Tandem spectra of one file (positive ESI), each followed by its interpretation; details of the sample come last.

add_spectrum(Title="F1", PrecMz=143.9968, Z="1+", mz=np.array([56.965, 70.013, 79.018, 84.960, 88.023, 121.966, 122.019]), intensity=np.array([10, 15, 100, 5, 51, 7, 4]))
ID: No annotation. It comes off at 270 s.

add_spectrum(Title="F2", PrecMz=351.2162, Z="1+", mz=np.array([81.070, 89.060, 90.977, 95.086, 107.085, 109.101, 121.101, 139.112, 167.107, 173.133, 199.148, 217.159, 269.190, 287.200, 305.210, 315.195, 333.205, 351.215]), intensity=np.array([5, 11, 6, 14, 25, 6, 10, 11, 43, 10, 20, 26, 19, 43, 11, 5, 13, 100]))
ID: Composition C20H31O5+; not identified further. Estimated probability 0.99. It comes off at 270 s.
Fragment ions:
  m/z 351.215 C20H31O5+ precursor
  m/z 333.205 C20H29O4+ loss of H2O
  m/z 315.195 C20H27O3+ loss of 2 H2O
  m/z 305.210 C19H29O3+ loss of CH2O2
  m/z 287.200 C19H27O2+ loss of CH2O2 + H2O
  m/z 269.190 C19H25O+ loss of CH6O4
  m/z 217.159 C15H21O+
  m/z 199.148 C15H19+
  m/z 173.133 C13H17+
  m/z 167.107 C10H15O2+
  m/z 139.112 C9H15O+
  m/z 109.101 C8H13+
  m/z 107.085 C8H11+
  m/z 95.086 C7H11+
  m/z 81.070 C6H9+

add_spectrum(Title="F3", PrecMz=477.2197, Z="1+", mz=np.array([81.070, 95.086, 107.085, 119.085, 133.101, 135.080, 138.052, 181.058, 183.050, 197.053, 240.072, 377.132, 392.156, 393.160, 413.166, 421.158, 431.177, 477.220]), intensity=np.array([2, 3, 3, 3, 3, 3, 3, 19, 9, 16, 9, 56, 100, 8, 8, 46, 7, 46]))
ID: Not annotated. It comes off at 271 s.

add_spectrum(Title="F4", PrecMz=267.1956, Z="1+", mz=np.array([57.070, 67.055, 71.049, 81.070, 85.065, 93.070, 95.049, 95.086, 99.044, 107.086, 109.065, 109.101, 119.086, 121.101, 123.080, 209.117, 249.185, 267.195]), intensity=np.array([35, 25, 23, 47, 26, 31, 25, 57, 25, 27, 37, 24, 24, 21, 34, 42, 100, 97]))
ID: Likely formula C16H26O3 ([M+H]+, ion C16H27O3+). Estimated probability 0.78. It comes off at 272 s.
Candidates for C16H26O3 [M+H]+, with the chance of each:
  9-(5-propylfuran-2-yl)nonanoic acid, CCCc1ccc(CCCCCCCCC(=O)O)o1, p=0.24
  5-Butyl-2-furanoctanoic acid, CCCCc1ccc(CCCCCCCC(=O)O)o1, p=0.13
  other, p=0.63
Fragment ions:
  m/z 267.195 C16H27O3+ precursor
  m/z 249.185 C16H25O2+ loss of H2O
  m/z 209.117 C12H17O3+ loss of C4H10
  m/z 123.080 C8H11O+
  m/z 119.086 C9H11+
  m/z 109.101 C8H13+
  m/z 109.065 C7H9O+
  m/z 107.086 C8H11+
  m/z 99.044 C5H7O2+
  m/z 95.086 C7H11+
  m/z 95.049 C6H7O+
  m/z 93.070 C7H9+
  m/z 85.065 C5H9O+
  m/z 81.070 C6H9+
  m/z 71.049 C4H7O+
  m/z 67.055 C5H7+
  m/z 57.070 C4H9+

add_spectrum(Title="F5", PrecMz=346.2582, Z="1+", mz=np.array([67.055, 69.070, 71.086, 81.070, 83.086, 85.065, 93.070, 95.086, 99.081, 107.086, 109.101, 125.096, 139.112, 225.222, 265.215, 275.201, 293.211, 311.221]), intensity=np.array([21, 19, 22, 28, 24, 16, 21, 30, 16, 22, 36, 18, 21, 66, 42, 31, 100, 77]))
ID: Likely formula C18H32O5 ([M+NH4]+, ion C18H36NO5+). Estimated probability 0.95. It comes off at 274 s.
Fragment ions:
  m/z 311.221 C18H31O4+ loss of H2O + NH3
  m/z 293.211 C18H29O3+ loss of 2 H2O + NH3
  m/z 275.201 C18H27O2+ loss of H9NO3
  m/z 265.215 C17H29O2+ loss of CH7NO3
  m/z 225.222 C15H29O+
  m/z 139.112 C9H15O+
  m/z 125.096 C8H13O+
  m/z 109.101 C8H13+
  m/z 107.086 C8H11+
  m/z 99.081 C6H11O+
  m/z 95.086 C7H11+
  m/z 93.070 C7H9+
  m/z 85.065 C5H9O+
  m/z 83.086 C6H11+
  m/z 81.070 C6H9+
  m/z 71.086 C5H11+
  m/z 69.070 C5H9+
  m/z 67.055 C5H7+

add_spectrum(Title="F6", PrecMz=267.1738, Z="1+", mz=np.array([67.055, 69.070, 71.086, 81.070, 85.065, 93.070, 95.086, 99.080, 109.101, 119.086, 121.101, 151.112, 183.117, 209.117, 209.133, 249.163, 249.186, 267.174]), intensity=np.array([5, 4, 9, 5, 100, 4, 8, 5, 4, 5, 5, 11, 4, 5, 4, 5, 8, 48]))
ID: Ion formula probably C19H23O+. Estimated probability 0.75. It comes off at 281 s.
Fragment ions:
  m/z 267.174 C19H23O+ precursor
  m/z 249.163 C19H21+ loss of H2O
  m/z 209.133 C16H17+ loss of C3H6O
  m/z 183.117 C14H15+ loss of C5H8O
  m/z 151.112 C10H15O+
  m/z 119.086 C9H11+
  m/z 109.101 C8H13+
  m/z 99.080 C6H11O+
  m/z 95.086 C7H11+
  m/z 93.070 C7H9+
  m/z 85.065 C5H9O+
  m/z 81.070 C6H9+
  m/z 71.086 C5H11+
  m/z 69.070 C5H9+
  m/z 67.055 C5H7+

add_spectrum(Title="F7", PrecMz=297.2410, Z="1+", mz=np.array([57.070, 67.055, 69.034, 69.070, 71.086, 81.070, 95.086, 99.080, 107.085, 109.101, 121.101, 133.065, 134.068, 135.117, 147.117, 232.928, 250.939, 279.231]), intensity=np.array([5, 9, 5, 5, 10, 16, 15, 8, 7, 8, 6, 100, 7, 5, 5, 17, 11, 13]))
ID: Composition C18H33O3+; not identified further. Estimated probability 1.00. It comes off at 284 s.
Fragment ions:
  m/z 279.231 C18H31O2+ loss of H2O
  m/z 147.117 C11H15+
  m/z 135.117 C10H15+
  m/z 133.065 C9H9O+
  m/z 109.101 C8H13+
  m/z 107.085 C8H11+
  m/z 99.080 C6H11O+
  m/z 95.086 C7H11+
  m/z 81.070 C6H9+
  m/z 71.086 C5H11+
  m/z 69.070 C5H9+
  m/z 69.034 C4H5O+
  m/z 67.055 C5H7+
  m/z 57.070 C4H9+

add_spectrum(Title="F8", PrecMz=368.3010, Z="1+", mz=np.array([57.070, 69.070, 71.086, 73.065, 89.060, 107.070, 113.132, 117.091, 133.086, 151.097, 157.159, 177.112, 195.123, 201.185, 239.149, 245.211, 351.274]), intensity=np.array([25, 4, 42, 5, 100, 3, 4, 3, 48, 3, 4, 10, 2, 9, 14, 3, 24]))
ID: Likely formula C18H38O6 ([M+NH4]+, ion C18H42NO6+). Likely class: Organooxygen compounds. Estimated probability 1.00. It comes off at 285 s.
Candidates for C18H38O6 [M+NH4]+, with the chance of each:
  3,6,9,12,15-Pentaoxatricosan-1-ol, CCCCCCCCOCCOCCOCCOCCOCCO, p=0.29
  CCC(C)CCCCOCCOCCOCCOCCOCCO, p=0.11
  other, p=0.60
Fragment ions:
  m/z 351.274 C18H39O6+ loss of NH3
  m/z 239.149 C10H23O6+
  m/z 201.185 C12H25O2+
  m/z 177.112 C8H17O4+
  m/z 133.086 C6H13O3+
  m/z 113.132 C8H17+
  m/z 89.060 C4H9O2+
  m/z 73.065 C4H9O+
  m/z 71.086 C5H11+
  m/z 69.070 C5H9+
  m/z 57.070 C4H9+

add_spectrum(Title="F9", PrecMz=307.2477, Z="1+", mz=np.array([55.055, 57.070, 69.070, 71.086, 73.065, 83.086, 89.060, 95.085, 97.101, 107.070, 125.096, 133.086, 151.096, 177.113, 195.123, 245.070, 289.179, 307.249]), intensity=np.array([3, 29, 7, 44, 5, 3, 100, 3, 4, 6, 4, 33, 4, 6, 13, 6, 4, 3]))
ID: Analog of 3,6,9,12-Tetraoxatetracosan-1-ol (CCCCCCCCCCCCOCCOCCOCCOCCO); mass difference -56.0626, -C4H8. Likely C16H34O5, observed as [M+H]+. Treat the relationship as a lead only. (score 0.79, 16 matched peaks). It comes off at 285 s.
Fragment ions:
  m/z 307.249 C16H35O5+ precursor
  m/z 195.123 C8H19O5+
  m/z 177.113 C8H17O4+
  m/z 151.096 C6H15O4+
  m/z 133.086 C6H13O3+
  m/z 107.070 C4H11O3+
  m/z 97.101 C7H13+
  m/z 89.060 C4H9O2+
  m/z 83.086 C6H11+
  m/z 73.065 C4H9O+
  m/z 71.086 C5H11+
  m/z 69.070 C5H9+
  m/z 57.070 C4H9+
  m/z 55.055 C4H7+

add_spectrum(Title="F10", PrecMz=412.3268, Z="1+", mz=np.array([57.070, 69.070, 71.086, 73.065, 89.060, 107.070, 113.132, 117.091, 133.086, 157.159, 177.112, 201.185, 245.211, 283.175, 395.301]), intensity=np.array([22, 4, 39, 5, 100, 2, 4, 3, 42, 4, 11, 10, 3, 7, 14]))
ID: Likely formula C20H42O7 ([M+NH4]+, ion C20H46NO7+). Likely class: Organooxygen compounds. Estimated probability 0.99. It comes off at 286 s.
Candidates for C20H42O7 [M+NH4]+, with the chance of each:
  CCCCCCCCOCCOCCOCCOCCOCCOCCO, p=0.47
  CCCCC(CC)COCCOCCOCCOCCOCCOCCO, p=0.04
  other, p=0.49
Fragment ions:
  m/z 395.301 C20H43O7+ loss of NH3
  m/z 283.175 C12H27O7+
  m/z 201.185 C12H25O2+
  m/z 177.112 C8H17O4+
  m/z 157.159 C10H21O+
  m/z 133.086 C6H13O3+
  m/z 89.060 C4H9O2+
  m/z 73.065 C4H9O+
  m/z 71.086 C5H11+
  m/z 57.070 C4H9+

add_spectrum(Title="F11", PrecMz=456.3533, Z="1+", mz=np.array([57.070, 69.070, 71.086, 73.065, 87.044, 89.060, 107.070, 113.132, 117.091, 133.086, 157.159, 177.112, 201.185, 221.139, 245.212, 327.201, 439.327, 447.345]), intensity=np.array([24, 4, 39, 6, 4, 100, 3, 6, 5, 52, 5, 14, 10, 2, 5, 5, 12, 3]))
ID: Likely formula C22H46O8 ([M+NH4]+, ion C22H50NO8+). Likely class: Organooxygen compounds. Estimated probability 0.99. It comes off at 286 s.
Candidates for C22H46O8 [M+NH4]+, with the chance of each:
  CCCCCCCCOCCOCCOCCOCCOCCOCCOCCO, p=0.47
  CCCCC(CC)COCCOCCOCCOCCOCCOCCOCCO, p=0.09
  other, p=0.44
Fragment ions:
  m/z 439.327 C22H47O8+ loss of NH3
  m/z 327.201 C14H31O8+
  m/z 245.212 C14H29O3+
  m/z 201.185 C12H25O2+
  m/z 177.112 C8H17O4+
  m/z 157.159 C10H21O+
  m/z 133.086 C6H13O3+
  m/z 117.091 C6H13O2+
  m/z 113.132 C8H17+
  m/z 89.060 C4H9O2+
  m/z 73.065 C4H9O+
  m/z 71.086 C5H11+
  m/z 69.070 C5H9+
  m/z 57.070 C4H9+

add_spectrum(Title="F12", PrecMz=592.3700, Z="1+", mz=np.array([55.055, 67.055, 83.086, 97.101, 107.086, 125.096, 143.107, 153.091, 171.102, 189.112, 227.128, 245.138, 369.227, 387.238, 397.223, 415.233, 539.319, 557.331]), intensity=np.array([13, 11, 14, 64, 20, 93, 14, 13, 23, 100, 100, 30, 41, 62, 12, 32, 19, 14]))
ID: Likely formula C29H50O11 ([M+NH4]+, ion C29H54NO11+). Estimated probability 1.00. It comes off at 287 s.
Fragment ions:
  m/z 557.331 C29H49O10+ loss of H2O + NH3
  m/z 539.319 C29H47O9+ loss of 2 H2O + NH3
  m/z 415.233 C21H35O8+
  m/z 387.238 C20H35O7+
  m/z 369.227 C20H33O6+
  m/z 245.138 C12H21O5+
  m/z 227.128 C12H19O4+
  m/z 189.112 C9H17O4+
  m/z 171.102 C9H15O3+
  m/z 153.091 C9H13O2+
  m/z 143.107 C8H15O2+
  m/z 125.096 C8H13O+
  m/z 107.086 C8H11+
  m/z 97.101 C7H13+
  m/z 83.086 C6H11+
  m/z 67.055 C5H7+
  m/z 55.055 C4H7+

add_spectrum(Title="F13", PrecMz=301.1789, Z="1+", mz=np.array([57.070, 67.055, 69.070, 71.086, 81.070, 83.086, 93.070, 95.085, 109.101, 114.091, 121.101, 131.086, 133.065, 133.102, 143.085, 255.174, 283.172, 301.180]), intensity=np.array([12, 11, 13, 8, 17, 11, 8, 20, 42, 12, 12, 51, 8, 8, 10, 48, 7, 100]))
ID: Composition C19H25O3+; not identified further. Estimated probability 1.00. It comes off at 287 s.
Fragment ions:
  m/z 301.180 C19H25O3+ precursor
  m/z 255.174 C18H23O+ loss of CH2O2
  m/z 143.085 C11H11+
  m/z 133.102 C10H13+
  m/z 133.065 C9H9O+
  m/z 131.086 C10H11+
  m/z 109.101 C8H13+
  m/z 95.085 C7H11+
  m/z 93.070 C7H9+
  m/z 83.086 C6H11+
  m/z 81.070 C6H9+
  m/z 71.086 C5H11+
  m/z 69.070 C5H9+
  m/z 67.055 C5H7+
  m/z 57.070 C4H9+

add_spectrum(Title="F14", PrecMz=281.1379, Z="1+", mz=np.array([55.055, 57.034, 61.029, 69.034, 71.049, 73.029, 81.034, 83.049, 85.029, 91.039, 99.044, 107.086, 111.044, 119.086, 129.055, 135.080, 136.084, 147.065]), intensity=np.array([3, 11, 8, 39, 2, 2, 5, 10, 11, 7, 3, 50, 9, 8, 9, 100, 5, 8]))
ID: Composition C15H21O5+; not identified further. Estimated probability 1.00. It comes off at 290 s.
Candidates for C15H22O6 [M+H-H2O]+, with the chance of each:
  Cc1ccc(C2OC(CO)C(O)C(C(O)CO)O2)cc1C, p=0.27
  Cc1ccc(C2OCC(O)C(C(O)C(O)CO)O2)cc1C, p=0.09
  Cc1ccc(C2OCC(O)C(C(O)C(O)CO)O2)c(C)c1, p=0.07
  other, p=0.57
Fragment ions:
  m/z 147.065 C6H11O4+
  m/z 135.080 C9H11O+
  m/z 129.055 C6H9O3+
  m/z 119.086 C9H11+
  m/z 111.044 C6H7O2+
  m/z 107.086 C8H11+
  m/z 91.039 C3H7O3+
  m/z 85.029 C4H5O2+
  m/z 83.049 C5H7O+
  m/z 81.034 C5H5O+
  m/z 69.034 C4H5O+
  m/z 61.029 C2H5O2+
  m/z 57.034 C3H5O+

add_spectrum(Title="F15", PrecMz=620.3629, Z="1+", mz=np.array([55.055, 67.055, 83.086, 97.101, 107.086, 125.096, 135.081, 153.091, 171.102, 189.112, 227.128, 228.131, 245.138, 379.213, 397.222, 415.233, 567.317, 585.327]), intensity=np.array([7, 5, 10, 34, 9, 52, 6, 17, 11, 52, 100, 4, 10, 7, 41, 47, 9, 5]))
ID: Ion formula probably C30H54NO12+. It comes off at 291 s.
Fragment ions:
  m/z 585.327 C30H49O11+ loss of H2O + NH3
  m/z 567.317 C30H47O10+ loss of 2 H2O + NH3
  m/z 415.233 C21H35O8+
  m/z 397.222 C21H33O7+
  m/z 245.138 C12H21O5+
  m/z 227.128 C12H19O4+
  m/z 189.112 C9H17O4+
  m/z 171.102 C9H15O3+
  m/z 153.091 C9H13O2+
  m/z 135.081 C9H11O+
  m/z 125.096 C8H13O+
  m/z 107.086 C8H11+
  m/z 97.101 C7H13+
  m/z 83.086 C6H11+
  m/z 67.055 C5H7+
  m/z 55.055 C4H7+

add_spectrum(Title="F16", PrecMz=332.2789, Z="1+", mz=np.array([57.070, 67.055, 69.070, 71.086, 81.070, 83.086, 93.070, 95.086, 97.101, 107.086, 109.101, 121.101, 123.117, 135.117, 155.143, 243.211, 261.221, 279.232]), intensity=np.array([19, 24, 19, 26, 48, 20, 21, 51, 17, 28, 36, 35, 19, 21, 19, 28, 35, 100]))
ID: Likely formula C18H34O4 ([M+NH4]+, ion C18H38NO4+). Estimated probability 0.93. It comes off at 292 s.
Fragment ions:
  m/z 279.232 C18H31O2+ loss of 2 H2O + NH3
  m/z 261.221 C18H29O+ loss of H9NO3
  m/z 243.211 C18H27+ loss of H11NO4
  m/z 155.143 C10H19O+
  m/z 135.117 C10H15+
  m/z 123.117 C9H15+
  m/z 109.101 C8H13+
  m/z 107.086 C8H11+
  m/z 97.101 C7H13+
  m/z 95.086 C7H11+
  m/z 93.070 C7H9+
  m/z 83.086 C6H11+
  m/z 81.070 C6H9+
  m/z 71.086 C5H11+
  m/z 69.070 C5H9+
  m/z 67.055 C5H7+
  m/z 57.070 C4H9+

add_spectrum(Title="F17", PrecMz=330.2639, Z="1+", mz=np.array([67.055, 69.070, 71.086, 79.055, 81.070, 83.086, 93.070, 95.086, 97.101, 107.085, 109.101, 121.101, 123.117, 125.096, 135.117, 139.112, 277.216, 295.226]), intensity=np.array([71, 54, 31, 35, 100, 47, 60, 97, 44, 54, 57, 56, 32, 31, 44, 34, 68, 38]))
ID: Likely formula C18H32O4 ([M+NH4]+, ion C18H36NO4+). Estimated probability 0.98. It comes off at 293 s.
Fragment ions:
  m/z 295.226 C18H31O3+ loss of H2O + NH3
  m/z 277.216 C18H29O2+ loss of 2 H2O + NH3
  m/z 139.112 C9H15O+
  m/z 135.117 C10H15+
  m/z 125.096 C8H13O+
  m/z 123.117 C9H15+
  m/z 109.101 C8H13+
  m/z 107.085 C8H11+
  m/z 97.101 C7H13+
  m/z 95.086 C7H11+
  m/z 93.070 C7H9+
  m/z 83.086 C6H11+
  m/z 81.070 C6H9+
  m/z 79.055 C6H7+
  m/z 71.086 C5H11+
  m/z 69.070 C5H9+
  m/z 67.055 C5H7+

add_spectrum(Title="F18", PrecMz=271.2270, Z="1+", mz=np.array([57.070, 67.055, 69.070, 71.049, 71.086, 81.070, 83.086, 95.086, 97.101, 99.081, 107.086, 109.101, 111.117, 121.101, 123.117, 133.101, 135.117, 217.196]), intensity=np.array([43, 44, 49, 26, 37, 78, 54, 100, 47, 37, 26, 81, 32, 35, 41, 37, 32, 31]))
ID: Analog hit: FA 18:2;O | [M+H]+ | delta -26.0157 | -C2H2. That gives C16H30O3 ([M+H]+). Likely change: C2H2 fewer. The formula is firmer than the structure. It comes off at 297 s.
Fragment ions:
  m/z 217.196 C16H25+ loss of 3 H2O
  m/z 135.117 C10H15+
  m/z 133.101 C10H13+
  m/z 123.117 C9H15+
  m/z 111.117 C8H15+
  m/z 109.101 C8H13+
  m/z 107.086 C8H11+
  m/z 99.081 C6H11O+
  m/z 97.101 C7H13+
  m/z 95.086 C7H11+
  m/z 83.086 C6H11+
  m/z 81.070 C6H9+
  m/z 71.086 C5H11+
  m/z 71.049 C4H7O+
  m/z 69.070 C5H9+
  m/z 67.055 C5H7+
  m/z 57.070 C4H9+

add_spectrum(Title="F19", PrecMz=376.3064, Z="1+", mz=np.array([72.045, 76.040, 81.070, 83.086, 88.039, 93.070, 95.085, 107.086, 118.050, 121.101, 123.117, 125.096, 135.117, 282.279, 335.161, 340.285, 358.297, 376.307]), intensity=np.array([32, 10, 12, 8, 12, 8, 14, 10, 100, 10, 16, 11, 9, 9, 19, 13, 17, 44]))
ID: Likely formula C20H41NO5 ([M+H]+, ion C20H42NO5+). Likely class: Carboxylic acids and derivatives. Estimated probability 0.95. It comes off at 297 s.
Candidates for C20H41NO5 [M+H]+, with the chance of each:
  CCCCCCCCCCCCCCC(O)C(O)C(CO)NCC(=O)O (in silico), p=0.19
  other, p=0.81
Fragment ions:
  m/z 376.307 C20H42NO5+ precursor
  m/z 358.297 C20H40NO4+ loss of H2O
  m/z 340.285 C20H38NO3+ loss of 2 H2O
  m/z 282.279 C18H36NO+ loss of C2H6O4
  m/z 135.117 C10H15+
  m/z 125.096 C8H13O+
  m/z 123.117 C9H15+
  m/z 118.050 C4H8NO3+
  m/z 107.086 C8H11+
  m/z 95.085 C7H11+
  m/z 93.070 C7H9+
  m/z 88.039 C3H6NO2+
  m/z 83.086 C6H11+
  m/z 81.070 C6H9+
  m/z 76.040 C2H6NO2+
  m/z 72.045 C3H6NO+

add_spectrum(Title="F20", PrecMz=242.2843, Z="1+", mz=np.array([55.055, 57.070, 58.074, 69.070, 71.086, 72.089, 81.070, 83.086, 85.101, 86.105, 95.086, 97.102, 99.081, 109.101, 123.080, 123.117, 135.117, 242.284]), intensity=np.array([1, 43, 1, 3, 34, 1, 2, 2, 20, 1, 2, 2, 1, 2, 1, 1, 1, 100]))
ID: Composition C16H36N+; not identified further. Likely class: Organonitrogen compounds. Estimated probability 1.00. It comes off at 298 s.
Fragment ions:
  m/z 242.284 C16H36N+ precursor
  m/z 85.101 C6H13+
  m/z 83.086 C6H11+
  m/z 71.086 C5H11+
  m/z 69.070 C5H9+
  m/z 57.070 C4H9+

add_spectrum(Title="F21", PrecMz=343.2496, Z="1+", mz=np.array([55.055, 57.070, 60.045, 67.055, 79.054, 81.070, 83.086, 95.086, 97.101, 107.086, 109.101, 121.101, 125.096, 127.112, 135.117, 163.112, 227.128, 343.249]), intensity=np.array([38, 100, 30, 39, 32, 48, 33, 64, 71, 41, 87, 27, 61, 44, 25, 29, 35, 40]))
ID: Composition C19H35O5+; not identified further. Estimated probability 1.00. It comes off at 298 s.
Fragment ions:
  m/z 343.249 C19H35O5+ precursor
  m/z 227.128 C12H19O4+
  m/z 163.112 C11H15O+
  m/z 135.117 C10H15+
  m/z 127.112 C8H15O+
  m/z 125.096 C8H13O+
  m/z 109.101 C8H13+
  m/z 107.086 C8H11+
  m/z 97.101 C7H13+
  m/z 95.086 C7H11+
  m/z 83.086 C6H11+
  m/z 81.070 C6H9+
  m/z 79.054 C6H7+
  m/z 67.055 C5H7+
  m/z 57.070 C4H9+
  m/z 55.055 C4H7+

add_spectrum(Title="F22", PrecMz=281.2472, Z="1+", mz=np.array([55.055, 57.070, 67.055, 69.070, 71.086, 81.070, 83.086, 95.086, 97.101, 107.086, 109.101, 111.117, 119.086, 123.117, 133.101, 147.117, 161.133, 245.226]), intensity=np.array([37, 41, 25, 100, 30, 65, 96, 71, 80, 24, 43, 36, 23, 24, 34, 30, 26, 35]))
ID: Composition C18H33O2+; not identified further. Likely class: Fatty Acyls. Estimated probability 1.00. It comes off at 300 s.
Fragment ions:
  m/z 245.226 C18H29+ loss of 2 H2O
  m/z 147.117 C11H15+
  m/z 133.101 C10H13+
  m/z 123.117 C9H15+
  m/z 119.086 C9H11+
  m/z 111.117 C8H15+
  m/z 109.101 C8H13+
  m/z 107.086 C8H11+
  m/z 97.101 C7H13+
  m/z 95.086 C7H11+
  m/z 83.086 C6H11+
  m/z 81.070 C6H9+
  m/z 71.086 C5H11+
  m/z 69.070 C5H9+
  m/z 67.055 C5H7+
  m/z 57.070 C4H9+
  m/z 55.055 C4H7+

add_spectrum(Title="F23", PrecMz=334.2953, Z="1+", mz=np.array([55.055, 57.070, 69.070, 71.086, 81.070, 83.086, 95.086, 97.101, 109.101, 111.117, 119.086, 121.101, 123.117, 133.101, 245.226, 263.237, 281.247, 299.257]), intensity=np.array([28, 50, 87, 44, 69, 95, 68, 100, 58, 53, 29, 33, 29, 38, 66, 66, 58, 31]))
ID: [M+NH4]+ of C18H36O4. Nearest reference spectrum 9,10-Dihydroxystearic acid, CCCCCCCCC(O)C(O)CCCCCCCC(=O)O; the fit is partial, so an isomer is as likely. Chain isomers are possible. Belongs to Lipids and lipid-like molecules > Fatty Acyls. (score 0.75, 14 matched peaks). It comes off at 300 s.
Fragment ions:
  m/z 299.257 C18H35O3+ loss of H2O + NH3
  m/z 281.247 C18H33O2+ loss of 2 H2O + NH3
  m/z 263.237 C18H31O+ loss of H9NO3
  m/z 245.226 C18H29+ loss of H11NO4
  m/z 109.101 C8H13+
  m/z 97.101 C7H13+
  m/z 95.086 C7H11+
  m/z 83.086 C6H11+
  m/z 81.070 C6H9+
  m/z 71.086 C5H11+
  m/z 69.070 C5H9+
  m/z 57.070 C4H9+
  m/z 55.055 C4H7+

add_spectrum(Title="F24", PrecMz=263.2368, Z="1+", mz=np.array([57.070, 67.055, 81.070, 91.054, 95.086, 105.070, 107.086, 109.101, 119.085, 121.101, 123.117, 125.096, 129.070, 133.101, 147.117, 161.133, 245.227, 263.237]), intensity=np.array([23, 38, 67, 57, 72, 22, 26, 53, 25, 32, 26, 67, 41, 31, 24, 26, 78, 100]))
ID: Composition C18H31O+; not identified further. Estimated probability 0.99. It comes off at 300 s.
Fragment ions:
  m/z 263.237 C18H31O+ precursor
  m/z 245.227 C18H29+ loss of H2O
  m/z 161.133 C12H17+
  m/z 147.117 C11H15+
  m/z 133.101 C10H13+
  m/z 125.096 C8H13O+
  m/z 123.117 C9H15+
  m/z 119.085 C9H11+
  m/z 109.101 C8H13+
  m/z 107.086 C8H11+
  m/z 105.070 C8H9+
  m/z 95.086 C7H11+
  m/z 91.054 C7H7+
  m/z 81.070 C6H9+
  m/z 67.055 C5H7+
  m/z 57.070 C4H9+

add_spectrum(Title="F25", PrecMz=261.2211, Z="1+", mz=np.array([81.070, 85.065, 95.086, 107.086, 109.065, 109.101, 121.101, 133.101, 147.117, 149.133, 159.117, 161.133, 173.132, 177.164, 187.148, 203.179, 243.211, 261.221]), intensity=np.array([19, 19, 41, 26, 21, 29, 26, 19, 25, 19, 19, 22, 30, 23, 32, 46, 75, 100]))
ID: Composition C18H29O+; not identified further. Estimated probability 1.00. It comes off at 302 s.
Fragment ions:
  m/z 261.221 C18H29O+ precursor
  m/z 243.211 C18H27+ loss of H2O
  m/z 203.179 C15H23+ loss of C3H6O
  m/z 187.148 C14H19+ loss of C4H10O
  m/z 177.164 C13H21+ loss of C5H8O
  m/z 173.132 C13H17+ loss of C5H12O
  m/z 161.133 C12H17+
  m/z 159.117 C12H15+
  m/z 149.133 C11H17+
  m/z 147.117 C11H15+
  m/z 133.101 C10H13+
  m/z 109.101 C8H13+
  m/z 109.065 C7H9O+
  m/z 107.086 C8H11+
  m/z 95.086 C7H11+
  m/z 85.065 C5H9O+
  m/z 81.070 C6H9+

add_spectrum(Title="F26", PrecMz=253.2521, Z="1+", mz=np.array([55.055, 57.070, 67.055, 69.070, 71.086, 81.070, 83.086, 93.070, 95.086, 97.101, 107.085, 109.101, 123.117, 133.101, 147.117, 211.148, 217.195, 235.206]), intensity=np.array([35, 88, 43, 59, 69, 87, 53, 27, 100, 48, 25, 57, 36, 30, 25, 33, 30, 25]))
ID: Composition C17H33O+; not identified further. Estimated probability 0.98. It comes off at 303 s.
Fragment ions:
  m/z 123.117 C9H15+
  m/z 109.101 C8H13+
  m/z 107.085 C8H11+
  m/z 97.101 C7H13+
  m/z 95.086 C7H11+
  m/z 93.070 C7H9+
  m/z 83.086 C6H11+
  m/z 81.070 C6H9+
  m/z 71.086 C5H11+
  m/z 69.070 C5H9+
  m/z 67.055 C5H7+
  m/z 57.070 C4H9+
  m/z 55.055 C4H7+

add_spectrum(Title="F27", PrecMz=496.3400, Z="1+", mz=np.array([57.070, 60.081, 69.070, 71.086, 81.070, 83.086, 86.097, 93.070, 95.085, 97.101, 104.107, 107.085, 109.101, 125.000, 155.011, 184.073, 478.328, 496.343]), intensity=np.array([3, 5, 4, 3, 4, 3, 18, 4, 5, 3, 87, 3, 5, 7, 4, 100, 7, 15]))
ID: [M+H]+ of LPC 16:0, C24H50NO7P (rule-based lipid annotation). The spectrum gives chain length, not branching or attachment site. It comes off at 307 s.
Fragment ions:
  m/z 496.343 C24H51NO7P+ precursor
  m/z 478.328 C24H49NO6P+ loss of H2O
  m/z 184.073 C5H15NO4P+
  m/z 125.000 C2H6O4P+
  m/z 109.101 C8H13+
  m/z 104.107 C5H14NO+
  m/z 95.085 C7H11+
  m/z 86.097 C5H12N+
  m/z 81.070 C6H9+
  m/z 60.081 C3H10N+

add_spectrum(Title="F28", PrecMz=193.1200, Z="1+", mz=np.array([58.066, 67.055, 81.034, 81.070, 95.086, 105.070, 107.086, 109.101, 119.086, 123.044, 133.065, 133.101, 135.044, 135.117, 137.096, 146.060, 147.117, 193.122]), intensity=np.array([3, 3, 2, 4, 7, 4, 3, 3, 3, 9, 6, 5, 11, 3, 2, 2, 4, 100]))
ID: Composition C12H17O2+; not identified further. Estimated probability 0.92. It comes off at 308 s.
Fragment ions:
  m/z 193.122 C12H17O2+ precursor
  m/z 147.117 C11H15+ loss of CH2O2
  m/z 137.096 C9H13O+ loss of C3H4O
  m/z 135.117 C10H15+ loss of C2H2O2
  m/z 135.044 C8H7O2+ loss of C4H10
  m/z 133.101 C10H13+ loss of C2H4O2
  m/z 133.065 C9H9O+ loss of C3H8O
  m/z 123.044 C7H7O2+ loss of C5H10
  m/z 119.086 C9H11+ loss of C3H6O2
  m/z 109.101 C8H13+ loss of C4H4O2
  m/z 107.086 C8H11+ loss of C4H6O2
  m/z 105.070 C8H9+ loss of C4H8O2
  m/z 95.086 C7H11+ loss of C5H6O2
  m/z 81.070 C6H9+
  m/z 81.034 C5H5O+
  m/z 67.055 C5H7+

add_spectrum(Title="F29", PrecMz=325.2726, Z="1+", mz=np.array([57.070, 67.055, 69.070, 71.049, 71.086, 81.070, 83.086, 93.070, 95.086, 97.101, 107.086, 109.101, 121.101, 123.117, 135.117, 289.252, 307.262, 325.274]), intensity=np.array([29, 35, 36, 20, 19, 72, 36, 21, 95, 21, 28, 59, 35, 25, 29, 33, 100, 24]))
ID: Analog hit: FA 16:1 | [M+H-H2O]+ | delta +88.0524 | +C4H8O2. Ion formula C20H37O3+. The formula is firmer than the structure. It comes off at 309 s.
Fragment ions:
  m/z 325.274 C20H37O3+ precursor
  m/z 307.262 C20H35O2+ loss of H2O
  m/z 135.117 C10H15+
  m/z 123.117 C9H15+
  m/z 109.101 C8H13+
  m/z 107.086 C8H11+
  m/z 97.101 C7H13+
  m/z 95.086 C7H11+
  m/z 93.070 C7H9+
  m/z 83.086 C6H11+
  m/z 81.070 C6H9+
  m/z 71.086 C5H11+
  m/z 71.049 C4H7O+
  m/z 69.070 C5H9+
  m/z 67.055 C5H7+
  m/z 57.070 C4H9+

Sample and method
Source: Homo sapiens
Acquired on: Q Exactive
Method: C18 positive ESI, Q Exactive
Project: Amerindians UrbanizationGradient
Accession: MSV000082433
